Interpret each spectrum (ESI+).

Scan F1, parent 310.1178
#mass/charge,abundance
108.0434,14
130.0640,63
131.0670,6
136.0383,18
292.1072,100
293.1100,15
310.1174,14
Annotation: Ion C17H16N3O3+, likely [M+H]+ of C17H15N3O3; structure open. Elutes at 187 s.
Peak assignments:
108.0434 = C6H6NO+
130.0640 = C9H8N+
136.0383 = C7H6NO2+
292.1072 = C17H14N3O2+
310.1174 = C17H16N3O3+ precursor

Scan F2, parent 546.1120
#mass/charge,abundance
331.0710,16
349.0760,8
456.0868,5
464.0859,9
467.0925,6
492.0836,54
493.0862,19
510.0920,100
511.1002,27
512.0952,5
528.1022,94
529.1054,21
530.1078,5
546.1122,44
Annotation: The ion is C27H20N3O10+. Elutes at 298 s.
Peak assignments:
464.0859 = C26H14N3O6+
510.0920 = C27H16N3O8+
528.1022 = C27H18N3O9+
546.1122 = C27H20N3O10+ precursor

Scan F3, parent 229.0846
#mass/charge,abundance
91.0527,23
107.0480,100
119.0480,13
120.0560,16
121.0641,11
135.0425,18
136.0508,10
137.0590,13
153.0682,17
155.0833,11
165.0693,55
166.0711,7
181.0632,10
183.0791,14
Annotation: Ion C14H13O3+, likely [M+H]+ of C14H12O3; structure open. Class: Stilbenes. Elutes at 225 s.
Candidates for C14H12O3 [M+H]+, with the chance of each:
Resveratrol, Oc1ccc(C=Cc2cc(O)cc(O)c2)cc1 (0.29)
3-[(E)-2-(3-hydroxyphenyl)ethenyl]benzene-1,2-diol, Oc1cccc(C=Cc2cccc(O)c2O)c1 (0.08)
4-[(E)-2-(4-hydroxyphenyl)ethenyl]benzene-1,2-diol, Oc1ccc(C=Cc2ccc(O)c(O)c2)cc1 (0.07)
none of these (0.56)
Peak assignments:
91.0527 = C7H7+
107.0480 = C7H7O+
119.0480 = C8H7O+
121.0641 = C8H9O+
135.0425 = C8H7O2+
137.0590 = C8H9O2+
153.0682 = C12H9+
155.0833 = C12H11+
165.0693 = C13H9+
181.0632 = C13H9O+
183.0791 = C13H11O+

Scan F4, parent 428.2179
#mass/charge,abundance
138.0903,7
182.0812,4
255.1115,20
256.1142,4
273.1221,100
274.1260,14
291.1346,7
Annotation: The ion is C23H30N3O5+. Elutes at 187 s.
Peak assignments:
138.0903 = C8H12NO+
182.0812 = C9H12NO3+
255.1115 = C15H15N2O2+
273.1221 = C15H17N2O3+
291.1346 = C20H19O2+

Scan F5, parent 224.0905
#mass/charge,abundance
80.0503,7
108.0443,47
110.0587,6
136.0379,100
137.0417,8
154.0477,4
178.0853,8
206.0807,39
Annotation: Level 3: related to the [M+H]+ ion of N-Acetyl Mesalazine, CC(=O)Nc1ccc(O)c(C(=O)O)c1, with +C2H4 (+28.0313 Da). Likely C11H13NO4, observed as [M+H]+. The link is tentative. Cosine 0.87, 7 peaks. Elutes at 199 s.
Peak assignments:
108.0443 = C6H6NO+
136.0379 = C7H6NO2+
154.0477 = C7H8NO3+
178.0853 = C10H12NO2+
206.0807 = C11H12NO3+

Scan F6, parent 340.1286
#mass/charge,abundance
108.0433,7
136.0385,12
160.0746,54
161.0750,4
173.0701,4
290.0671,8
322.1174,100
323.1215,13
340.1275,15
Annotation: Ion C18H18N3O4+, likely [M+H]+ of C18H17N3O4; structure open. Elutes at 202 s.
Peak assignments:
108.0433 = C6H6NO+
136.0385 = C7H6NO2+
160.0746 = C10H10NO+
173.0701 = C10H9N2O+
322.1174 = C18H16N3O3+
340.1275 = C18H18N3O4+ precursor

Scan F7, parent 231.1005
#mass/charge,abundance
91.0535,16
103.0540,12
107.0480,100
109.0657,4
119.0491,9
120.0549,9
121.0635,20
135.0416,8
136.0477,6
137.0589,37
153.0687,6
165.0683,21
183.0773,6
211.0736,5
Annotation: Level 3: C14H14O3 | [M+H]+ | Dihydroresveratrol or isomer | Oc1ccc(CCc2cc(O)cc(O)c2)cc1. Compound class: Stilbenes. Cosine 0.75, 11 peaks. Elutes at 227 s.
Peak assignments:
91.0535 = C7H7+
103.0540 = C8H7+
107.0480 = C7H7O+
119.0491 = C8H7O+
121.0635 = C8H9O+
137.0589 = C8H9O2+

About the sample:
Sample origin: Homo sapiens
MS platform: impact
This injection: treatment: surgery (ileocolonic resection or colectomy); clinical group: ulcerative colitis; material: feces
Project: SEED Grants - IBD Fecal
